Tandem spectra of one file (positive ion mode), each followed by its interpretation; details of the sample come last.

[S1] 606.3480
67.0551 38 C5H7+
79.0549 31 C6H7+
81.0705 100 C6H9+
91.0546 29 C7H7+
93.0704 65 C7H9+
95.0860 53 C7H11+
105.0702 41 C8H9+
107.0859 63 C8H11+
109.1015 65 C8H13+
119.0857 62 C9H11+
121.1014 35 C9H13+
133.1012 29 C10H13+
135.1168 47 C10H15+
145.1012 33 C11H13+
159.1167 35 C12H15+
161.1327 27 C12H17+
213.1635 27 C16H21+
269.2273 30 C20H29+
ID: Ion C29H52NO12+, likely [M+NH4]+ of C29H48O12; structure open. Energy setting: 27.5.

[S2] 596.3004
181.1018 4
204.0932 10
209.0960 5 C15H13O+
219.1163 16 C17H15+
221.0960 4 C16H13O+
224.0831 5
229.1015 4 C18H13+
232.0881 5
236.0833 5
237.0910 6 C16H13O2+
247.1114 18 C18H15O+
250.0989 6
251.1430 9 C18H19O+
264.1136 17
265.1222 41 C18H17O2+
279.1377 100 C19H19O2+
281.1541 5 C19H21O2+
297.1477 29
ID: Ion C37H42NO6+, likely [M+NH4]+ of C37H38O6; structure open. Energy setting: 27.5.

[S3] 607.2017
69.0342 8 C4H5O+
81.0341 9 C5H5O+
85.0290 20 C4H5O2+
87.0081 8 C3H3O3+
97.0288 15 C5H5O2+
109.0286 8 C6H5O2+
127.0390 13 C6H7O3+
137.0596 100 C8H9O2+
145.0494 7 C6H9O4+
160.0518 10
175.0753 60 C11H11O2+
187.0752 26 C12H11O2+
189.0909 9 C12H13O2+
205.0860 10 C12H13O3+
271.0955 8
291.1008 8
323.1275 9 C20H19O4+
341.1380 9 C20H21O5+
ID: Ion C29H35O14+, likely [M+H]+ of C29H34O14; structure open. Likely class: Lignan glycosides. Energy setting: 27.5.
Candidates for C29H34O14 [M+H]+, with the chance of each: COc1cc(C2OCC3C(c4ccc(OC5OC(COC(=O)CC(=O)O)C(O)C(O)C5O)c(OC)c4)OCC23)ccc1O (in silico), p=15%; not listed, p=85%

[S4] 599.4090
91.0547 27 C7H7+
93.0704 35 C7H9+
105.0702 53 C8H9+
107.0858 41 C8H11+
119.0857 46 C9H11+
121.1014 42 C9H13+
131.0855 28 C10H11+
133.1012 27 C10H13+
143.0855 33 C11H11+
145.1011 33 C11H13+
157.1010 31 C12H13+
159.1168 23 C12H15+
165.0909 26 C10H13O2+
169.1010 23 C13H13+
221.1529 51 C14H21O2+
233.1538 34 C15H21O2+
507.3467 86 C33H47O4+ (C7H8 lost)
599.4086 100 C40H55O4+ precursor
ID: Composition C40H55O4+; not identified further. Likely class: Prenol lipids. Energy setting: 27.5.

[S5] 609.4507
55.0551 18 C4H7+
67.0550 27 C5H7+
79.0549 21 C6H7+
81.0705 29 C6H9+
91.0543 18 C7H7+
93.0704 20 C7H9+
95.0861 27 C7H11+
105.0703 19 C8H9+
119.0856 17 C9H11+
129.0700 16 C10H9+
131.0857 18 C10H11+
143.0854 20 C11H11+
145.1011 19 C11H13+
157.1011 17 C12H13+
169.1012 17 C13H13+
171.1168 14 C13H15+
183.1165 17 C14H15+
609.4509 100 C39H61O5+ precursor
ID: Composition C39H61O5+; not identified further. Energy setting: 27.5.

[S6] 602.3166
69.0342 33 C4H5O+
81.0342 31 C5H5O+
81.0706 15 C6H9+
85.0290 100 C4H5O2+
87.0082 47 C3H3O3+
95.0861 14 C7H11+
97.0288 49 C5H5O2+
99.0444 13 C5H7O2+
105.0186 56 C3H5O4+
109.0287 39 C6H5O2+
127.0391 89 C6H7O3+
145.0494 44 C6H9O4+
159.0284 21 C6H7O5+
173.1534 16 C10H21O2+
231.0495 24 C9H11O7+
255.2108 38 C19H27+
273.2207 38 C19H29O+
301.2155 19
ID: Ion C29H48NO12+, likely [M+NH4]+ of C29H44O12; structure open. Energy setting: 27.5.

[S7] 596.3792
55.0551 9 C4H7+
81.0706 10 C6H9+
83.0497 32 C5H7O+
91.0545 10 C7H7+
93.0702 11 C7H9+
95.0861 10 C7H11+
105.0702 20 C8H9+
107.0860 11 C8H11+
117.0699 15 C9H9+
119.0856 14 C9H11+
131.0853 14 C10H11+
145.1011 77 C11H13+
159.1166 26 C12H15+
161.1325 9 C12H17+
183.1012 10 C10H15O3+
201.1636 100 C15H21+
265.1223 9 C18H17O2+
279.1382 10 C19H19O2+
ID: Ion C32H54NO9+, likely [M+NH4]+ of C32H50O9; structure open. Likely class: Prenol lipids. Energy setting: 27.5.

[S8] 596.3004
105.0702 6 C8H9+
203.0855 6 C16H11+
204.0934 21 C16H12+•
209.0965 7 C15H13O+
219.1163 19 C17H15+
224.0828 8
232.0885 11 C17H12O+•
237.0902 8
247.1118 26 C18H15O+
249.0913 7 C17H13O2+
250.0993 9
251.1428 12 C18H19O+
263.1063 9 C18H15O2+
264.1143 21 C18H16O2+•
265.1221 79 C18H17O2+
279.1375 100 C19H19O2+
281.1533 23 C19H21O2+
297.1491 15 C19H21O3+
ID: Ion C37H42NO6+, likely [M+NH4]+ of C37H38O6; structure open. Energy setting: 27.5.

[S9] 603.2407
69.9361 2
69.9401 2
163.0387 1 C9H7O3+
223.8216 1
227.0510 1
299.9975 1
354.1796 2
355.1869 8
383.2273 1 C17H35O9+
517.2399 5 C26H38NaO9+ (C3H2O3 lost)
541.2419 2 C28H38NaO9+ (CH2O3 lost)
559.2513 26 C28H40NaO10+ (CO2 lost)
585.2288 2
603.2395 100 C29H40NaO12+ precursor
ID: Ion C29H40NaO12+, likely [M+Na]+ of C29H40O12; structure open. Energy setting: 27.5.

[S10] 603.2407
69.9361 2
69.9401 2
163.0387 1 C9H7O3+
223.8216 1
227.0510 1
299.9975 1
354.1796 2
355.1869 8
383.2273 1 C17H35O9+
517.2399 5 C26H38NaO9+ (C3H2O3 lost)
541.2419 2 C28H38NaO9+ (CH2O3 lost)
559.2513 26 C28H40NaO10+ (CO2 lost)
585.2288 2
603.2395 100 C29H40NaO12+ precursor
ID: Ion C29H40NaO12+, likely [M+Na]+ of C29H40O12; structure open. Energy setting: 27.5.

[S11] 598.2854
69.0342 11 C4H5O+
81.0341 9 C5H5O+
85.0290 20 C4H5O2+
87.0082 8 C3H3O3+
105.0186 8 C3H5O4+
109.0288 9 C6H5O2+
127.0391 13 C6H7O3+
149.0595 7 C9H9O2+
163.0753 9 C10H11O2+
165.0910 14 C10H13O2+
191.1065 14 C12H15O2+
205.1221 25 C13H17O2+
231.1382 11 C15H19O2+
257.1528 9
273.1479 7
297.1845 13 C20H25O2+
315.1948 13
333.2057 100 C20H29O4+
ID: Ion C29H44NO12+, likely [M+NH4]+ of C29H40O12; structure open. Energy setting: 27.5.

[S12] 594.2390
53.0394 4
69.0343 19 C4H5O+
71.0499 5 C4H7O+
81.0341 12 C5H5O+
85.0290 85 C4H5O2+
91.0546 20 C7H7+
97.0288 35 C5H5O2+
99.0445 40 C5H7O2+
103.0393 96 C4H7O3+
109.0287 16 C6H5O2+
127.0390 100 C6H7O3+
145.0495 84 C6H9O4+
163.0601 92 C6H11O5+
195.1510 3
271.0814 8 C12H15O7+
289.0922 14 C12H17O8+
307.1020 21 C12H19O9+
347.1859 4 C20H27O5+
ID: Ion C25H40NO15+, likely [M+NH4]+ of C25H36O15; structure open. Likely class: Saccharolipids. Energy setting: 27.5.

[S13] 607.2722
105.0705 1 C8H9+
185.0420 1 C6H10NaO5+
227.0525 2 C8H12NaO6+
245.0624 3
289.0545 5
294.9672 1
359.2190 3 C20H32NaO4+
423.0294 1
471.9595 1
514.5820 1
521.2700 8
533.2734 3 C27H42NaO9+ (C2H2O3 lost)
545.2662 1
561.8411 1
563.2836 15 C28H44NaO10+ (CO2 lost)
607.2725 100 C29H44NaO12+ precursor
ID: Ion C29H44NaO12+, likely [M+Na]+ of C29H44O12; structure open. Energy setting: 27.5.

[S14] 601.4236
81.0705 15 C6H9+
91.0547 18 C7H7+
93.0704 28 C7H9+
95.0860 16 C7H11+
105.0701 28 C8H9+
107.0859 14 C8H11+
119.0857 31 C9H11+
121.1014 17 C9H13+
133.1011 18 C10H13+
143.0854 14 C11H11+
145.1012 23 C11H13+
147.0803 18 C10H11O+
157.1011 14 C12H13+
159.1166 13 C12H15+
165.0909 38 C10H13O2+
203.1430 15 C14H19O+
221.1533 100 C14H21O2+
601.4234 31 C40H57O4+ precursor
ID: Composition C40H57O4+; not identified further. Likely class: Prenol lipids. Energy setting: 27.5.

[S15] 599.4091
81.0705 20 C6H9+
91.0547 22 C7H7+
93.0704 30 C7H9+
105.0703 43 C8H9+
107.0858 29 C8H11+
119.0858 35 C9H11+
121.1014 34 C9H13+
131.0856 24 C10H11+
133.1013 22 C10H13+
143.0856 25 C11H11+
145.1011 29 C11H13+
157.1012 25 C12H13+
165.0910 24 C10H13O2+
171.1167 20 C13H15+
221.1531 45 C14H21O2+
233.1532 34 C15H21O2+
507.3467 86 C33H47O4+ (C7H8 lost)
599.4091 100 C40H55O4+ precursor
ID: Composition C40H55O4+; not identified further. Likely class: Prenol lipids. Energy setting: 27.5.

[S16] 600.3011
69.0342 33 C4H5O+
81.0341 45 C5H5O+
85.0290 100 C4H5O2+
87.0082 50 C3H3O3+
95.0861 23 C7H11+
97.0289 58 C5H5O2+
105.0186 38 C3H5O4+
109.0288 53 C6H5O2+
127.0390 91 C6H7O3+
145.0492 28 C6H9O4+
159.0289 19 C6H7O5+
173.1322 23 C13H17+
231.0491 19
271.2052 26 C19H27O+
289.2160 33 C19H29O2+
317.2098 17
519.2598 18 C28H39O9+ (CH7NO3 lost)
565.2635 23 C29H41O11+ (H2O + NH3 lost)
ID: Ion C29H46NO12+, likely [M+NH4]+ of C29H42O12; structure open. Energy setting: 27.5.

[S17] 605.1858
81.0341 5 C5H5O+
85.0290 6 C4H5O2+
151.0393 19 C8H7O3+
215.0702 6 C13H11O3+
240.0771 5
251.1062 5 C17H15O2+
268.0737 16 C16H12O4+•
270.0881 4
279.1016 5 C18H15O3+
283.0963 27 C17H15O4+
283.1323 9 C18H19O3+
306.0887 7
307.0963 6 C19H15O4+
311.0917 32 C18H15O5+
321.1122 12 C20H17O4+
339.1225 32 C20H19O5+
357.1330 100 C20H21O6+
605.1888 9 C29H33O14+ precursor
ID: Ion C29H33O14+, likely [M+H]+ of C29H32O14; structure open. Energy setting: 27.5.

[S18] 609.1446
257.0440 4
283.0600 6 C16H11O5+
285.0390 17 C15H9O6+
299.0550 4 C16H11O6+
300.0625 6
303.0494 19 C15H11O7+
311.0547 10 C17H11O6+
327.0496 6 C17H11O7+
328.0573 21 C17H12O7+•
331.0448 3
345.0603 25 C17H13O8+
346.0676 9
361.0913 100 C18H17O8+
362.0942 3
523.1443 18 C24H27O13+ (C3H2O3 lost)
565.1548 15 C26H29O14+ (CO2 lost)
591.1349 5 C27H27O15+ (H2O lost)
609.1428 18 C27H29O16+ precursor
ID: Ion C27H29O16+, likely [M+H]+ of C27H28O16; structure open. Energy setting: 27.5.

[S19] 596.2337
65.0394 6 C5H5+
93.0339 7 C6H5O+
97.0288 100 C5H5O2+
117.0337 12 C8H5O+
129.0699 6 C10H9+
145.0283 35 C9H5O2+
149.0233 11 C8H5O3+
149.0595 5 C9H9O2+
157.0648 8 C11H9O+
167.0339 56 C8H7O4+
177.0545 87 C10H9O3+
189.0909 9 C12H13O2+
199.0750 7 C13H11O2+
217.0859 9 C13H13O3+
227.0699 6 C14H11O3+
245.0809 14 C14H13O4+
291.0860 47 C15H15O6+
309.0966 8 C15H17O7+
ID: Ion C28H38NO13+, likely [M+NH4]+ of C28H34O13; structure open. Energy setting: 27.5.

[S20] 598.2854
69.0343 12 C4H5O+
69.0706 17 C5H9+
81.0341 10 C5H5O+
85.0290 29 C4H5O2+
87.0083 11 C3H3O3+
97.0289 9 C5H5O2+
109.0286 10 C6H5O2+
127.0390 16 C6H7O3+
165.0909 39 C10H13O2+
191.1065 11 C12H15O2+
217.1218 11 C14H17O2+
231.1377 42 C15H19O2+
259.1685 8
287.2003 10 C19H27O2+
297.1845 17 C20H25O2+
315.1951 100 C20H27O3+
333.2057 45 C20H29O4+
343.1900 9 C21H27O4+
ID: Ion C29H44NO12+, likely [M+NH4]+ of C29H40O12; structure open. Energy setting: 27.5.

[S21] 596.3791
55.0551 8 C4H7+
67.0550 7 C5H7+
81.0703 12 C6H9+
83.0498 28 C5H7O+
93.0701 10 C7H9+
95.0859 11 C7H11+
105.0702 17 C8H9+
107.0860 13 C8H11+
117.0701 10 C9H9+
119.0857 13 C9H11+
131.0855 18 C10H11+
133.1011 8 C10H13+
145.1010 47 C11H13+
159.1167 45 C12H15+
161.1323 11 C12H17+
173.1319 10 C13H17+
183.1018 8 C10H15O3+
201.1636 100 C15H21+
ID: Ion C32H54NO9+, likely [M+NH4]+ of C32H50O9; structure open. Likely class: Prenol lipids. Energy setting: 27.5.

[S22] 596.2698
69.0343 41 C4H5O+
81.0342 36 C5H5O+
85.0290 91 C4H5O2+
87.0083 48 C3H3O3+
97.0289 44 C5H5O2+
105.0187 47 C3H5O4+
109.0288 36 C6H5O2+
123.1170 27 C9H15+
127.0392 59 C6H7O3+
145.0495 28 C6H9O4+
175.0754 74 C11H11O2+
189.0908 77 C12H13O2+
203.0703 48 C12H11O3+
221.0806 100 C12H13O4+
235.0961 61 C13H15O4+
285.1849 92 C19H25O2+
313.1797 28 C20H25O3+
331.1902 92 C20H27O4+
ID: Composition C29H42NO12+; not identified further. Energy setting: 27.5.

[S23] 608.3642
69.0706 37 C5H9+
81.0706 46 C6H9+
83.0861 21 C6H11+
85.0291 21 C4H5O2+
93.0704 78 C7H9+
95.0496 34 C6H7O+
95.0860 43 C7H11+
107.0859 27 C8H11+
109.1014 24 C8H13+
121.1013 28 C9H13+
123.1170 27 C9H15+
149.1325 17 C11H17+
289.2527 29 C20H33O+
295.2630 33 C19H35O2+
307.2631 100 C20H35O2+
325.2741 15 C20H37O3+
337.1174 23
591.2415 49
ID: Ion C29H54NO12+, likely [M+NH4]+ of C29H50O12; structure open. Energy setting: 27.5.

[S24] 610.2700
83.0497 17 C5H7O+
93.0704 14 C7H9+
97.0652 18 C6H9O+
105.0702 23 C8H9+
121.0650 17 C8H9O+
125.0598 29 C7H9O2+
143.0701 29 C7H11O3+
145.1011 44 C11H13+
163.1116 100 C11H15O+
173.0960 32 C12H13O+
187.1115 20 C13H15O+
191.1065 21 C12H15O2+
205.1220 18 C13H17O2+
215.1067 23 C14H15O2+
233.1170 68 C14H17O3+
251.1279 22 C14H19O4+
269.1380 19 C14H21O5+
303.0495 30 C15H11O7+
ID: Ion C26H44NO15+, likely [M+NH4]+ of C26H40O15; structure open. Energy setting: 27.5.

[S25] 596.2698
69.0342 16 C4H5O+
81.0341 17 C5H5O+
85.0290 40 C4H5O2+
87.0082 15 C3H3O3+
97.0290 13 C5H5O2+
109.0288 16 C6H5O2+
127.0390 24 C6H7O3+
145.0492 12 C6H9O4+
199.0755 11 C13H11O2+
207.1006 12
213.1274 32 C15H17O+
229.1220 46 C15H17O2+
231.1381 12 C15H19O2+
241.1222 36 C16H17O2+
259.1328 16 C16H19O3+
295.1686 11
313.1794 37 C20H25O3+
331.1901 100 C20H27O4+
ID: Composition C29H42NO12+; not identified further. Energy setting: 27.5.

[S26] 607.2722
105.0705 1 C8H9+
185.0420 1 C6H10NaO5+
227.0525 2 C8H12NaO6+
245.0624 3
289.0545 5
294.9672 1
359.2190 3 C20H32NaO4+
423.0294 1
471.9595 1
514.5820 1
521.2700 8
533.2734 3 C27H42NaO9+ (C2H2O3 lost)
545.2662 1
561.8411 1
563.2836 15 C28H44NaO10+ (CO2 lost)
607.2725 100 C29H44NaO12+ precursor
ID: Ion C29H44NaO12+, likely [M+Na]+ of C29H44O12; structure open. Energy setting: 27.5.

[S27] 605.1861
122.0363 5
137.0597 100 C8H9O2+
143.0492 6 C10H7O+
151.0390 19 C8H7O3+
205.0858 2
327.1225 8 C19H19O5+
357.1329 56 C20H21O6+
358.1356 3
ID: Composition C29H33O14+; not identified further. Energy setting: 27.5.

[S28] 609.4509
55.0551 14 C4H7+
67.0550 24 C5H7+
79.0549 16 C6H7+
81.0705 21 C6H9+
91.0546 14 C7H7+
93.0704 16 C7H9+
95.0860 18 C7H11+
105.0702 15 C8H9+
119.0857 13 C9H11+
131.0855 13 C10H11+
143.0854 15 C11H11+
145.1011 14 C11H13+
157.1012 13 C12H13+
169.1012 13 C13H13+
171.1167 12 C13H15+
183.1167 15 C14H15+
517.4038 13 C36H53O2+ (C3H8O3 lost)
609.4506 100 C39H61O5+ precursor
ID: Composition C39H61O5+; not identified further. Energy setting: 27.5.

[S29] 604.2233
65.0393 3 C5H5+
81.0341 4
85.0291 3 C4H5O2+
123.0443 2
140.0468 6
153.0550 2 C8H9O3+
155.0704 3 C8H11O3+
163.0389 3 C9H7O3+
167.0703 3 C9H11O3+
171.0650 5 C8H11O4+
181.0493 100 C9H9O4+
199.0598 8 C9H11O5+
325.0914 5
343.1021 6
ID: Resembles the [M+NH4]+ spectrum of Prinsepiol-4-O-Beta-D-Glucopyranoside (COc1cc(C2OCC3(O)C(c4ccc(OC5OC(CO)C(O)C(O)C5O)c(OC)c4)OCC23O)ccc1O, m/z 570.2181); the precursor differs by +H2O2. Formula C26H34O15, [M+NH4]+. The formula is firmer than the structure. Energy setting: 27.5.
